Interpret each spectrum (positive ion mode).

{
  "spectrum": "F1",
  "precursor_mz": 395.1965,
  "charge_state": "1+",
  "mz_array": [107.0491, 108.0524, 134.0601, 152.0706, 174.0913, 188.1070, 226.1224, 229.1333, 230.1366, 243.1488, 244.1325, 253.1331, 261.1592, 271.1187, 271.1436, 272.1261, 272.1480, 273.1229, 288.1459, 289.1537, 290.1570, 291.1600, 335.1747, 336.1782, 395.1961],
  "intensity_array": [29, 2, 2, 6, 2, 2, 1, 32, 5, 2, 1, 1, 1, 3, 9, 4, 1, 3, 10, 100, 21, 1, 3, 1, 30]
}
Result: Likely formula C23H26N2O4 ([M+H]+, ion C23H27N2O4+). (p = 0.98). Retention time: 269 s.
Peak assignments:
  m/z 395.1961 C23H27N2O4+ (precursor)
  m/z 289.1537 C16H21N2O3+
  m/z 271.1436 C16H19N2O2+
  m/z 229.1333 C14H17N2O+
  m/z 152.0706 C8H10NO2+
  m/z 107.0491 C7H7O+

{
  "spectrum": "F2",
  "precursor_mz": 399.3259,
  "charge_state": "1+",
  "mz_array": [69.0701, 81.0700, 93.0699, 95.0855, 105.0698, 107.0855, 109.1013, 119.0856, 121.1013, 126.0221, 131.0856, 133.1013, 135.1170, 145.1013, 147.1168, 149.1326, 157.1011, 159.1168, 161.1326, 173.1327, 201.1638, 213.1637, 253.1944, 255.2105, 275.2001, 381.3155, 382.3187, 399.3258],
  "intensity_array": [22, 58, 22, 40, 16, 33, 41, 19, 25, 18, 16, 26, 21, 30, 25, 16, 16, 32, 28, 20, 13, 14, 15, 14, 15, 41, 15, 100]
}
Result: The ion is C27H43O2+. Class: Steroids and steroid derivatives. (p = 1.00). Retention time: 271 s.
Peak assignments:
  m/z 399.3258 C27H43O2+ (precursor)
  m/z 381.3155 C27H41O+ (H2O lost)
  m/z 275.2001 C18H27O2+
  m/z 255.2105 C19H27+
  m/z 253.1944 C19H25+
  m/z 213.1637 C16H21+
  m/z 201.1638 C15H21+
  m/z 173.1327 C13H17+
  m/z 161.1326 C12H17+
  m/z 159.1168 C12H15+
  m/z 157.1011 C12H13+
  m/z 149.1326 C11H17+
  m/z 147.1168 C11H15+
  m/z 145.1013 C11H13+
  m/z 135.1170 C10H15+
  m/z 133.1013 C10H13+
  m/z 131.0856 C10H11+
  m/z 121.1013 C9H13+
  m/z 119.0856 C9H11+
  m/z 109.1013 C8H13+
  m/z 107.0855 C8H11+
  m/z 105.0698 C8H9+
  m/z 95.0855 C7H11+
  m/z 93.0699 C7H9+
  m/z 81.0700 C6H9+
  m/z 69.0701 C5H9+

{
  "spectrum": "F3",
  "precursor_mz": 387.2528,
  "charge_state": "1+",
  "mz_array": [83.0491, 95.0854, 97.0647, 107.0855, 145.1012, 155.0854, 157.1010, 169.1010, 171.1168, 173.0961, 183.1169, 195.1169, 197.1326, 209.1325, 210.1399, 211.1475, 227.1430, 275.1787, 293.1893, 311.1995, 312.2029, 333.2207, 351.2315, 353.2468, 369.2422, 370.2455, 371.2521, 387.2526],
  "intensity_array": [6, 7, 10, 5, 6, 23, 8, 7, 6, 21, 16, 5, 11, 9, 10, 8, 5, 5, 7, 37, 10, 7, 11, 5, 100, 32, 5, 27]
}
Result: The ion is C24H35O4+. Class: Steroids and steroid derivatives. (p = 1.00). Retention time: 272 s.
Chance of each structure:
  12alpha-hydroxy-3-oxochola-4,6-dien-24-oate, CC(CCC(=O)O)C1CCC2C3C=CC4=CC(=O)CCC4(C)C3CC(O)C12C as [M+H]+, p=30%
  7alpha,12alpha-dihydroxy-3-oxochol-4-en-24-oate, CC(CCC(=O)O)C1CCC2C3C(O)CC4=CC(=O)CCC4(C)C3CC(O)C12C as [M+H-H2O]+, p=5%
  not listed, p=65%
Peak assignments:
  m/z 387.2526 C24H35O4+ (precursor)
  m/z 369.2422 C24H33O3+ (H2O lost)
  m/z 351.2315 C24H31O2+ (2 H2O lost)
  m/z 333.2207 C24H29O+ (3 H2O lost)
  m/z 311.1995 C21H27O2+ (C3H8O2 lost)
  m/z 293.1893 C21H25O+ (C3H10O3 lost)
  m/z 275.1787 C21H23+
  m/z 227.1430 C16H19O+
  m/z 211.1475 C16H19+
  m/z 210.1399 C16H18+•
  m/z 209.1325 C16H17+
  m/z 197.1326 C15H17+
  m/z 195.1169 C15H15+
  m/z 183.1169 C14H15+
  m/z 173.0961 C12H13O+
  m/z 171.1168 C13H15+
  m/z 169.1010 C13H13+
  m/z 157.1010 C12H13+
  m/z 155.0854 C12H11+
  m/z 145.1012 C11H13+
  m/z 107.0855 C8H11+
  m/z 97.0647 C6H9O+
  m/z 95.0854 C7H11+
  m/z 83.0491 C5H7O+

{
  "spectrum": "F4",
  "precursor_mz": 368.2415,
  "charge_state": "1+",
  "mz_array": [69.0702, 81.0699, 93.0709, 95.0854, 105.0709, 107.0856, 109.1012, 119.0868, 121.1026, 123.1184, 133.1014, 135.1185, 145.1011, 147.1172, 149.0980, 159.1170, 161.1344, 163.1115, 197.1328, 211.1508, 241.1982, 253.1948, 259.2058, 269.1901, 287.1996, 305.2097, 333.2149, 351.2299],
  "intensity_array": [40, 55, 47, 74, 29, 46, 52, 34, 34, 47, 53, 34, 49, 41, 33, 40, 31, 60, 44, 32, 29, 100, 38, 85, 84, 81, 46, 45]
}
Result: Likely formula C20H30O5 ([M+NH4]+, ion C20H34NO5+). (p = 0.91). Retention time: 274 s.
Peak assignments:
  m/z 305.2097 C19H29O3+ (CH5NO2 lost)
  m/z 287.1996 C19H27O2+ (CH7NO3 lost)
  m/z 269.1901 C19H25O+ (CH9NO4 lost)
  m/z 259.2058 C18H27O+
  m/z 253.1948 C19H25+
  m/z 197.1328 C15H17+
  m/z 163.1115 C11H15O+
  m/z 159.1170 C12H15+
  m/z 147.1172 C11H15+
  m/z 145.1011 C11H13+
  m/z 133.1014 C10H13+
  m/z 119.0868 C9H11+
  m/z 109.1012 C8H13+
  m/z 107.0856 C8H11+
  m/z 105.0709 C8H9+
  m/z 95.0854 C7H11+
  m/z 93.0709 C7H9+
  m/z 81.0699 C6H9+
  m/z 69.0702 C5H9+

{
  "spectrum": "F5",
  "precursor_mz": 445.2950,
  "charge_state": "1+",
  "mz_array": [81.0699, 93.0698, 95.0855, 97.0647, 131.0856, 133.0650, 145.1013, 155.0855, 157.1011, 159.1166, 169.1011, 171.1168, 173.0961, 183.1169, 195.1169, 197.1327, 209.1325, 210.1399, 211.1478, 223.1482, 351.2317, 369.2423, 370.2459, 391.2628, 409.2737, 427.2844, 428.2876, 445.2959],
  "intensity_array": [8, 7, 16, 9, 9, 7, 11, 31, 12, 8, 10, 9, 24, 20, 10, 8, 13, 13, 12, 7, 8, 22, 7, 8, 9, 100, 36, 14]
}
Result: The ion is C27H41O5+. Class: Steroids and steroid derivatives. (p = 1.00). Retention time: 274 s.
Peak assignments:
  m/z 445.2959 C27H41O5+ (precursor)
  m/z 427.2844 C27H39O4+ (H2O lost)
  m/z 409.2737 C27H37O3+ (2 H2O lost)
  m/z 391.2628 C27H35O2+ (3 H2O lost)
  m/z 369.2423 C24H33O3+ (C3H8O2 lost)
  m/z 351.2317 C24H31O2+ (C3H10O3 lost)
  m/z 223.1482 C17H19+
  m/z 211.1478 C16H19+
  m/z 210.1399 C16H18+•
  m/z 209.1325 C16H17+
  m/z 197.1327 C15H17+
  m/z 195.1169 C15H15+
  m/z 183.1169 C14H15+
  m/z 173.0961 C12H13O+
  m/z 171.1168 C13H15+
  m/z 169.1011 C13H13+
  m/z 159.1166 C12H15+
  m/z 157.1011 C12H13+
  m/z 155.0855 C12H11+
  m/z 145.1013 C11H13+
  m/z 133.0650 C9H9O+
  m/z 131.0856 C10H11+
  m/z 97.0647 C6H9O+
  m/z 95.0855 C7H11+
  m/z 93.0698 C7H9+
  m/z 81.0699 C6H9+

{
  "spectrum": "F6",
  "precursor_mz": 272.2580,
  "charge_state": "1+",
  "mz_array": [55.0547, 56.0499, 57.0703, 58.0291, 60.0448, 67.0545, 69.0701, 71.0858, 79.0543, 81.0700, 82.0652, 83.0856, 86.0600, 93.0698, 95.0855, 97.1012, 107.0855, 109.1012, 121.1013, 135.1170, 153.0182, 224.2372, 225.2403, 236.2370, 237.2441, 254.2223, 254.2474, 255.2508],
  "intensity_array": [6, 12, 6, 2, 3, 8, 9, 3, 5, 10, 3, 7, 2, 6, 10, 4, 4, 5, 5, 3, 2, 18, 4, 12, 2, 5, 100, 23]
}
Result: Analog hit: SPB 17:1;O2 | [M+H]+ | delta -14.0157 | -CH2. That gives C16H33NO2 ([M+H]+). Reads as one CH2 fewer (demethylated form or lower homolog). Treat the relationship as a lead only. Retention time: 275 s.
Peak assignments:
  m/z 254.2474 C16H32NO+ (H2O lost)
  m/z 236.2370 C16H30N+ (2 H2O lost)
  m/z 224.2372 C15H30N+ (CH4O2 lost)
  m/z 135.1170 C10H15+
  m/z 121.1013 C9H13+
  m/z 109.1012 C8H13+
  m/z 107.0855 C8H11+
  m/z 97.1012 C7H13+
  m/z 95.0855 C7H11+
  m/z 93.0698 C7H9+
  m/z 86.0600 C4H8NO+
  m/z 83.0856 C6H11+
  m/z 82.0652 C5H8N+
  m/z 81.0700 C6H9+
  m/z 79.0543 C6H7+
  m/z 71.0858 C5H11+
  m/z 69.0701 C5H9+
  m/z 67.0545 C5H7+
  m/z 60.0448 C2H6NO+
  m/z 58.0291 C2H4NO+
  m/z 57.0703 C4H9+
  m/z 56.0499 C3H6N+
  m/z 55.0547 C4H7+

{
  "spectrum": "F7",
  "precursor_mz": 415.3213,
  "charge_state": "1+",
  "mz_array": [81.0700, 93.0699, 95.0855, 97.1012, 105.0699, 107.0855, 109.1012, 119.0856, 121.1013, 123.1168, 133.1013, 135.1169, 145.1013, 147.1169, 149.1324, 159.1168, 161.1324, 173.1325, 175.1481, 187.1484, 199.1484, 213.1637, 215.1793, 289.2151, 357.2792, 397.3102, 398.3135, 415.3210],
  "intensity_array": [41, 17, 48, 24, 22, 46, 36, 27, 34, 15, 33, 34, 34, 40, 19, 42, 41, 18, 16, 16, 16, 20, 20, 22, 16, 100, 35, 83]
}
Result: The ion is C27H43O3+. Class: Steroids and steroid derivatives. (p = 1.00). Retention time: 275 s.
Peak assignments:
  m/z 415.3210 C27H43O3+ (precursor)
  m/z 397.3102 C27H41O2+ (H2O lost)
  m/z 357.2792 C24H37O2+ (C3H6O lost)
  m/z 289.2151 C19H29O2+
  m/z 215.1793 C16H23+
  m/z 213.1637 C16H21+
  m/z 199.1484 C15H19+
  m/z 187.1484 C14H19+
  m/z 175.1481 C13H19+
  m/z 173.1325 C13H17+
  m/z 161.1324 C12H17+
  m/z 159.1168 C12H15+
  m/z 149.1324 C11H17+
  m/z 147.1169 C11H15+
  m/z 145.1013 C11H13+
  m/z 135.1169 C10H15+
  m/z 133.1013 C10H13+
  m/z 123.1168 C9H15+
  m/z 121.1013 C9H13+
  m/z 119.0856 C9H11+
  m/z 109.1012 C8H13+
  m/z 107.0855 C8H11+
  m/z 105.0699 C8H9+
  m/z 97.1012 C7H13+
  m/z 95.0855 C7H11+
  m/z 93.0699 C7H9+
  m/z 81.0700 C6H9+

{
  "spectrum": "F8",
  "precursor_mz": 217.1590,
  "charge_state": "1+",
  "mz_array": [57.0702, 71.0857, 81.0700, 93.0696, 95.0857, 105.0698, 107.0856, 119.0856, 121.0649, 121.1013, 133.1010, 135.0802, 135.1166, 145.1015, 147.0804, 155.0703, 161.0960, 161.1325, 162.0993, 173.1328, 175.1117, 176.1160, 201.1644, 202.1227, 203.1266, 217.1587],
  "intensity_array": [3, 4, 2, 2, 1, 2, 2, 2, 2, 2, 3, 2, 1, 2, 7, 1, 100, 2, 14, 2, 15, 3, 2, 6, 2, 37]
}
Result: The ion is C15H21O+. (p = 1.00). Retention time: 276 s.
Peak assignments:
  m/z 217.1587 C15H21O+ (precursor)
  m/z 175.1117 C12H15O+ (C3H6 lost)
  m/z 161.0960 C11H13O+ (C4H8 lost)
  m/z 147.0804 C10H11O+ (C5H10 lost)

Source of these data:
Sample origin: Mus musculus
Instrument: Q-Exactive
Preparation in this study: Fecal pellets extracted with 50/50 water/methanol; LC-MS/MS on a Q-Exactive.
Treatment: intermittent hypoxia (IHH)
Dose: 6 weeks
Medium: high-fat diet
Genotype: LDLR knockout
Extract: 50/50 water/methanol
Setting: In chamber
Cage: 6
Material: feces
Latitude and longitude as deposited: 32.84 N, 117.26 W
Time: collection 10
Dataset: Mouse Fecal Metabolites
MassIVE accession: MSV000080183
